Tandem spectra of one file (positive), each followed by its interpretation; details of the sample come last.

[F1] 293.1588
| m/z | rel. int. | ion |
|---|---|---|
| 83.0497 | 54 | C5H7O+ |
| 83.0860 | 44 | C6H11+ |
| 89.0603 | 64 | C4H9O2+ |
| 111.0443 | 253 | C6H7O2+ |
| 115.0756 | 158 | C6H11O2+ |
| 129.0547 | 142 | C6H9O3+ |
| 133.0859 | 53 | C6H13O3+ |
| 143.0702 | 90 | C7H11O3+ |
| 155.0702 | 520 |  |
| 156.0757 | 65 |  |
| 161.0808 | 83 | C7H13O4+ |
| 173.0808 | 135 |  |
| 187.0963 | 999 | C9H15O4+ |
| 188.0998 | 117 |  |
| 193.1001 | 50 |  |
| 211.1075 | 130 |  |
| 261.1330 | 197 | C12H21O6+ (CH4O lost) |
Best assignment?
Likely formula C13H24O7 ([M+H]+, ion C13H25O7+). Confidence 0.99. Eluted at 2.9 min.
Structure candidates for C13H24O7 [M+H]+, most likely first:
12% COC(=O)CCCCC(=O)OCCOCCOCCO (in silico)
88% other

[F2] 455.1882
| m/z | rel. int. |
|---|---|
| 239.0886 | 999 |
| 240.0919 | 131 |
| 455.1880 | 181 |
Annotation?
Composition C20H32NaO10+; not identified further. This ion alone may not settle the call. Confidence 0.93. Eluted at 3.0 min.

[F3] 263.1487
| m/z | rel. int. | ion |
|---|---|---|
| 83.0496 | 175 | C5H7O+ |
| 101.0600 | 316 | C5H9O2+ |
| 111.0442 | 999 | C6H7O2+ |
| 111.0806 | 61 | C7H11O+ |
| 112.0475 | 78 |  |
| 129.0546 | 259 | C6H9O3+ |
| 129.0909 | 412 | C7H13O2+ |
| 155.0700 | 231 |  |
| 157.0857 | 650 | C8H13O3+ |
| 158.0890 | 73 |  |
| 173.0806 | 211 |  |
| 175.0963 | 96 | C8H15O4+ (C4H8O2 lost) |
| 201.1118 | 167 | C10H17O4+ (C2H6O2 lost) |
| 217.1067 | 267 | C10H17O5+ (C2H6O lost) |
| 218.1102 | 41 |  |
Identity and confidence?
Likely formula C12H22O6 ([M+H]+, ion C12H23O6+). Confidence 1.00. Eluted at 3.1 min.
Structure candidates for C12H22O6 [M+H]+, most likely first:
21% CCOC(=O)CCCCC(=O)OCCOCCO (in silico)
79% other

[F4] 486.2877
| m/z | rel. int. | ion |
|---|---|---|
| 89.0601 | 110 | C4H9O2+ |
| 103.0756 | 72 | C5H11O2+ |
| 111.0443 | 77 | C6H7O2+ |
| 133.0858 | 80 | C6H13O3+ |
| 155.0701 | 259 |  |
| 173.0807 | 67 |  |
| 187.0963 | 999 | C9H15O4+ |
| 188.0996 | 113 |  |
| 261.1329 | 41 | C12H21O6+ |
What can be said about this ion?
Likely formula C21H40O11 ([M+NH4]+, ion C21H44NO11+). Confidence 0.98. Eluted at 3.4 min.
Structure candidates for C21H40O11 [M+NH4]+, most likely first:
10% COC(=O)CCCCC(=O)OCCOCCOCCOCCOCCOCCOCCO (in silico)
90% other

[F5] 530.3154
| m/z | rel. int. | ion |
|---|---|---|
| 87.0445 | 43 | C4H7O2+ |
| 89.0602 | 157 | C4H9O2+ |
| 103.0757 | 91 | C5H11O2+ |
| 111.0443 | 82 | C6H7O2+ |
| 133.0859 | 101 | C6H13O3+ |
| 155.0701 | 289 |  |
| 173.0807 | 71 |  |
| 187.0963 | 999 | C9H15O4+ |
| 188.0997 | 111 |  |
| 217.1068 | 40 | C10H17O5+ |
Which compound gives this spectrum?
Likely formula C23H44O12 ([M+NH4]+, ion C23H48NO12+). Confidence 0.98. Eluted at 3.4 min.

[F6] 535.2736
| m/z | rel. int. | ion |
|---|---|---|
| 89.0602 | 212 | C4H9O2+ |
| 103.0769 | 167 | C5H11O2+ |
| 133.0873 | 92 | C6H13O3+ |
| 149.0710 | 524 |  |
| 150.0755 | 67 |  |
| 155.0723 | 165 |  |
| 181.0621 | 138 |  |
| 193.0994 | 70 |  |
| 217.1082 | 53 | C10H17O5+ |
| 229.0760 | 104 |  |
| 251.0834 | 62 |  |
| 255.1373 | 88 |  |
| 273.0692 | 105 |  |
| 289.1118 | 598 | C9H21O10+ |
| 375.1988 | 228 |  |
| 376.2094 | 73 |  |
| 493.2618 | 999 | C21H42NaO11+ (C2H2O lost) |
| 494.2639 | 271 |  |
What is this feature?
Likely formula C23H44O12 ([M+Na]+, ion C23H44NaO12+). This ion alone may not settle the call. Confidence 0.93. Eluted at 3.4 min.

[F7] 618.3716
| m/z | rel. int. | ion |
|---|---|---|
| 89.0602 | 211 | C4H9O2+ |
| 103.0757 | 42 | C5H11O2+ |
| 111.0442 | 100 | C6H7O2+ |
| 123.0917 | 65 |  |
| 129.0546 | 41 | C6H9O3+ |
| 133.0859 | 145 | C6H13O3+ |
| 149.0708 | 66 |  |
| 155.0701 | 325 |  |
| 173.0807 | 65 |  |
| 187.0963 | 999 | C9H15O4+ |
| 188.0997 | 111 |  |
| 217.1068 | 66 | C10H17O5+ |
| 251.1023 | 78 |  |
| 252.1055 | 50 | C9H18NO7+ |
What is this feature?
Likely formula C27H52O14 ([M+NH4]+, ion C27H56NO14+). Confidence 0.96. Eluted at 3.5 min.
Structure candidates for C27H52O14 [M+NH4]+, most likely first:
9% COC(=O)CCCCC(=O)OCCOCCOCCOCCOCCOCCOCCOCCOCCOCCO (in silico)
8% COCCOCCOCCOCCOCCOCCOCCOCCOCCOCCOC(=O)CCCCC(=O)O
83% other

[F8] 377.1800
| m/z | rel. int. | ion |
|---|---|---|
| 83.0496 | 94 | C5H7O+ |
| 101.0600 | 55 | C5H9O2+ |
| 111.0442 | 539 | C6H7O2+ |
| 115.0754 | 231 | C6H11O2+ |
| 129.0546 | 180 | C6H9O3+ |
| 143.0701 | 266 | C7H11O3+ |
| 155.0700 | 626 |  |
| 156.0734 | 68 |  |
| 161.0806 | 228 | C7H13O4+ |
| 173.0806 | 652 |  |
| 174.0840 | 73 |  |
| 187.0962 | 999 | C9H15O4+ |
| 188.0995 | 121 |  |
| 217.1067 | 516 | C10H17O5+ |
| 218.1100 | 69 |  |
| 249.1327 | 74 | C11H21O6+ |
Which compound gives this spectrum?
Likely formula C17H28O9 ([M+H]+, ion C17H29O9+). Class: Carboxylic acids and derivatives. Confidence 0.93. Eluted at 3.8 min.

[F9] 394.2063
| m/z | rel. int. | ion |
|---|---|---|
| 83.0496 | 62 | C5H7O+ |
| 83.0860 | 69 | C6H11+ |
| 100.0522 | 174 |  |
| 111.0442 | 352 | C6H7O2+ |
| 115.0755 | 139 | C6H11O2+ |
| 129.0546 | 112 | C6H9O3+ |
| 143.0701 | 213 | C7H11O3+ |
| 155.0701 | 500 |  |
| 156.0734 | 48 |  |
| 161.0806 | 221 | C7H13O4+ |
| 173.0806 | 568 |  |
| 174.0840 | 58 |  |
| 187.0962 | 999 | C9H15O4+ |
| 188.0995 | 119 |  |
| 217.1067 | 575 | C10H17O5+ |
| 218.1100 | 75 |  |
| 249.1328 | 159 | C11H21O6+ |
| 359.1693 | 63 | C17H27O8+ (H2O + NH3 lost) |
Best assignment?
Likely formula C17H28O9 ([M+NH4]+, ion C17H32NO9+). Class: Carboxylic acids and derivatives. Confidence 0.97. Eluted at 3.8 min.
Structure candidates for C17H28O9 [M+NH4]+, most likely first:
14% COC(=O)CCCCC(=O)OCCOCCOC(=O)CCCCC(=O)O (in silico)
86% other

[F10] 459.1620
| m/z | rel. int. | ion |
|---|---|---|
| 89.0611 | 58 | C4H9O2+ |
| 103.0757 | 218 | C5H11O2+ |
| 104.0801 | 15 |  |
| 123.0918 | 26 |  |
| 133.0858 | 40 | C6H13O3+ |
| 147.1014 | 74 | C7H15O3+ |
| 149.0709 | 87 |  |
| 150.0748 | 33 |  |
| 155.0701 | 17 |  |
| 167.0838 | 21 |  |
| 230.0842 | 21 |  |
| 257.0864 | 17 | C8H17O9+ |
| 273.0643 | 36 |  |
| 342.1342 | 14 |  |
| 371.1082 | 18 | C15H24KO8+ (C4H8O2 lost) |
| 400.1688 | 36 |  |
| 415.1279 | 28 |  |
| 459.1622 | 999 | C19H32KO10+ (precursor) |
Best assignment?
Likely formula C19H32O10 ([M+K]+, ion C19H32KO10+). Class: Carboxylic acids and derivatives. This ion alone may not settle the call. Confidence 0.91. Eluted at 3.8 min.

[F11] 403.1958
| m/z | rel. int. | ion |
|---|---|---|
| 83.0497 | 78 | C5H7O+ |
| 111.0443 | 178 | C6H7O2+ |
| 127.0754 | 48 | C7H11O2+ |
| 155.0701 | 999 |  |
| 156.0734 | 102 |  |
| 187.0963 | 224 | C9H15O4+ |
| 359.1695 | 43 | C17H27O8+ (C2H4O lost) |
| 403.1955 | 198 | C19H31O9+ (precursor) |
Which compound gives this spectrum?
Composition C19H31O9+; not identified further. This ion alone may not settle the call. Confidence 0.95. Eluted at 3.8 min.

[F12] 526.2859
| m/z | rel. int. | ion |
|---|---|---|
| 83.0496 | 64 | C5H7O+ |
| 101.0600 | 64 | C5H9O2+ |
| 111.0442 | 318 | C6H7O2+ |
| 115.0755 | 126 | C6H11O2+ |
| 129.0546 | 131 | C6H9O3+ |
| 143.0701 | 137 | C7H11O3+ |
| 155.0701 | 964 |  |
| 156.0734 | 101 |  |
| 161.0806 | 167 | C7H13O4+ |
| 173.0807 | 388 |  |
| 187.0962 | 999 | C9H15O4+ |
| 188.0996 | 104 |  |
| 217.1067 | 384 | C10H17O5+ |
| 249.1328 | 79 | C11H21O6+ |
| 257.0494 | 80 | C7H13O10+ |
| 261.1328 | 724 | C12H21O6+ |
| 262.1362 | 108 |  |
| 403.1959 | 87 |  |
Annotation?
Likely formula C23H40O12 ([M+NH4]+, ion C23H44NO12+). Class: Carboxylic acids and derivatives. Confidence 0.99. Eluted at 4.0 min.

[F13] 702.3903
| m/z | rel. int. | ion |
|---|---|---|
| 89.0602 | 188 | C4H9O2+ |
| 111.0443 | 219 | C6H7O2+ |
| 115.0756 | 57 | C6H11O2+ |
| 129.0547 | 93 | C6H9O3+ |
| 133.0859 | 113 | C6H13O3+ |
| 155.0701 | 999 |  |
| 156.0735 | 106 |  |
| 161.0806 | 58 | C7H13O4+ |
| 173.0807 | 334 |  |
| 187.0963 | 584 | C9H15O4+ |
| 188.0996 | 64 |  |
| 217.1068 | 220 | C10H17O5+ |
| 261.1329 | 219 | C12H21O6+ |
| 305.1591 | 67 | C14H25O7+ |
| 359.1694 | 75 | C17H27O8+ |
| 403.1958 | 385 |  |
| 404.1990 | 101 |  |
| 437.2377 | 79 | C20H37O10+ |
Annotation?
Likely formula C31H56O16 ([M+NH4]+, ion C31H60NO16+). Class: Carboxylic acids and derivatives. Confidence 0.97. Eluted at 4.2 min.

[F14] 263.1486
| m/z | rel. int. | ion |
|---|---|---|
| 83.0497 | 206 | C5H7O+ |
| 101.0600 | 379 | C5H9O2+ |
| 111.0443 | 999 | C6H7O2+ |
| 111.0806 | 70 | C7H11O+ |
| 112.0476 | 77 |  |
| 129.0546 | 504 | C6H9O3+ |
| 129.0910 | 465 | C7H13O2+ |
| 130.0580 | 45 |  |
| 155.0701 | 323 |  |
| 156.0734 | 40 |  |
| 157.0858 | 636 | C8H13O3+ |
| 158.0892 | 72 |  |
| 173.0807 | 240 |  |
| 175.0963 | 228 | C8H15O4+ (C4H8O2 lost) |
| 201.1119 | 200 | C10H17O4+ (C2H6O2 lost) |
| 217.1068 | 320 | C10H17O5+ (C2H6O lost) |
| 218.1101 | 46 |  |
Which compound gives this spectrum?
Composition C12H23O6+; not identified further. Class: Fatty Acyls. Confidence 1.00. Eluted at 4.3 min.

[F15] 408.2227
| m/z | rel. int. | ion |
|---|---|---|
| 111.0443 | 251 | C6H7O2+ |
| 115.0755 | 130 | C6H11O2+ |
| 129.0546 | 44 | C6H9O3+ |
| 143.0702 | 165 | C7H11O3+ |
| 155.0701 | 248 |  |
| 161.0807 | 93 | C7H13O4+ |
| 187.0963 | 999 | C9H15O4+ |
| 188.0996 | 115 |  |
| 217.1067 | 42 | C10H17O5+ |
| 249.1328 | 49 | C11H21O6+ |
What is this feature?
Likely formula C18H30O9 ([M+NH4]+, ion C18H34NO9+). Class: Carboxylic acids and derivatives. Confidence 0.99. Eluted at 4.6 min.
Structure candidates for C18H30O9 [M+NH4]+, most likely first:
16% COC(=O)CCCCC(=O)OCCOCCOC(=O)CCCCC(=O)OC (in silico)
5% CCCC(C(=O)OC)C(=O)OCCOCCOC(=O)C(CCC)C(=O)OC
5% COC(=O)C(C(=O)OCCOCCOC(=O)C(C(=O)OC)C(C)C)C(C)C
74% other

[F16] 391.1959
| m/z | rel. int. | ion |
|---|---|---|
| 83.0497 | 97 | C5H7O+ |
| 111.0443 | 399 | C6H7O2+ |
| 115.0755 | 195 | C6H11O2+ |
| 129.0547 | 121 | C6H9O3+ |
| 143.0702 | 134 | C7H11O3+ |
| 149.0233 | 527 | C8H5O3+ |
| 150.0266 | 56 |  |
| 155.0701 | 540 |  |
| 156.0735 | 71 |  |
| 161.0807 | 92 | C7H13O4+ |
| 167.0336 | 49 | C8H7O4+ |
| 173.0808 | 172 |  |
| 174.0840 | 50 |  |
| 187.0963 | 999 | C9H15O4+ |
| 188.0997 | 122 |  |
| 217.1069 | 54 | C10H17O5+ |
| 373.1851 | 93 | C18H29O8+ (H2O lost) |
| 374.1888 | 69 |  |
Annotation?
Likely formula C18H30O9 ([M+H]+, ion C18H31O9+). Confidence 0.98. Eluted at 4.7 min.
Structure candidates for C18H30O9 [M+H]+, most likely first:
16% COC(=O)CCCCC(=O)OCCOCCOC(=O)CCCCC(=O)OC (in silico)
8% CCCC(C(=O)OC)C(=O)OCCOCCOC(=O)C(CCC)C(=O)OC
5% COC(=O)C(C(=O)OCCOCCOC(=O)C(C(=O)OC)C(C)C)C(C)C
4% CCC(C)(C(=O)OC)C(=O)OCCOCCOC(=O)C(C)(CC)C(=O)OC
67% other

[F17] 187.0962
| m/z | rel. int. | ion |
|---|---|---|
| 83.0496 | 138 | C5H7O+ |
| 89.0237 | 58 | C3H5O3+ (C6H10O lost) |
| 99.0807 | 87 | C6H11O+ (C3H4O3 lost) |
| 101.0599 | 75 | C5H9O2+ (C4H6O2 lost) |
| 103.0391 | 59 | C4H7O3+ (C5H8O lost) |
| 111.0442 | 281 | C6H7O2+ (C3H8O2 lost) |
| 115.0754 | 88 | C6H11O2+ (C3H4O2 lost) |
| 127.0752 | 75 | C7H11O2+ (C2H4O2 lost) |
| 129.0545 | 179 | C6H9O3+ (C3H6O lost) |
| 155.0700 | 999 |  |
| 156.0733 | 103 |  |
| 187.0963 | 677 | C9H15O4+ (precursor) |
Which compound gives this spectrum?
Composition C9H15O4+; not identified further. Possibly formed in the source. Confidence 0.99. Eluted at 5.2 min.

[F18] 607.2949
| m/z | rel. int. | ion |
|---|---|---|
| 83.0496 | 91 | C5H7O+ |
| 97.0651 | 45 | C6H9O+ |
| 111.0443 | 500 | C6H7O2+ |
| 115.0755 | 262 | C6H11O2+ |
| 129.0546 | 171 | C6H9O3+ |
| 143.0701 | 242 | C7H11O3+ |
| 155.0701 | 776 |  |
| 156.0734 | 84 |  |
| 161.0806 | 215 | C7H13O4+ |
| 173.0806 | 67 |  |
| 187.0962 | 999 | C9H15O4+ |
| 188.0996 | 107 |  |
| 217.1067 | 185 | C10H17O5+ |
| 249.1327 | 72 | C11H21O6+ |
| 403.1956 | 164 | C19H31O9+ |
| 404.1992 | 43 |  |
What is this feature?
Likely formula C28H46O14 ([M+H]+, ion C28H47O14+). Class: Carboxylic acids and derivatives. Confidence 0.94. Eluted at 5.3 min.
Structure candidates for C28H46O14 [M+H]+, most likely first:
12% COC(=O)CCCCC(=O)OCCOCCOC(=O)CCCCC(=O)OCCOCCOC(=O)CCCCC(=O)OC (in silico)
88% other

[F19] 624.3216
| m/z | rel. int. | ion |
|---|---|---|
| 83.0496 | 84 | C5H7O+ |
| 97.0651 | 45 | C6H9O+ |
| 111.0442 | 490 | C6H7O2+ |
| 115.0755 | 269 | C6H11O2+ |
| 129.0546 | 173 | C6H9O3+ |
| 143.0701 | 311 | C7H11O3+ |
| 155.0700 | 692 |  |
| 156.0733 | 64 |  |
| 161.0806 | 278 | C7H13O4+ |
| 173.0806 | 61 |  |
| 187.0962 | 999 | C9H15O4+ |
| 188.0996 | 104 |  |
| 217.1067 | 207 | C10H17O5+ |
| 249.1328 | 127 | C11H21O6+ |
| 403.1955 | 193 | C19H31O9+ |
| 404.1990 | 50 |  |
What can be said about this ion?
Likely formula C28H46O14 ([M+NH4]+, ion C28H50NO14+). Confidence 0.97. Eluted at 5.3 min.

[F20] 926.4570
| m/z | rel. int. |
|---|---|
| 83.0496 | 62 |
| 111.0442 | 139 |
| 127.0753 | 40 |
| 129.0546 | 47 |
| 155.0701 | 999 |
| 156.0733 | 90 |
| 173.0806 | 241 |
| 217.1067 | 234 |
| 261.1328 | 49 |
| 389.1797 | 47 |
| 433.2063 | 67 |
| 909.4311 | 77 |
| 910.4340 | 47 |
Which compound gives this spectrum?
Not annotated. Eluted at 5.5 min.

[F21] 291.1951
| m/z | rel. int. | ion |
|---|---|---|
| 249.1845 | 999 | C16H25O2+ (C2H2O lost) |
| 250.1878 | 212 |  |
| 291.1949 | 380 | C18H27O3+ (precursor) |
Which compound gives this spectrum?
Composition C18H27O3+; not identified further. Confidence 0.99. Eluted at 5.9 min.

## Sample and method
Organism: Homo sapiens
Instrument: Q Exactive
Preparation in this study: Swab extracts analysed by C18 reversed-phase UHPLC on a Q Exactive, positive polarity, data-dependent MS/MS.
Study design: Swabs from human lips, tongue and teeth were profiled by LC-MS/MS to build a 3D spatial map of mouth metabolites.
Material: mouth swab
Method: C18 RP-UHPLC, Q Exactive, positive mode
Data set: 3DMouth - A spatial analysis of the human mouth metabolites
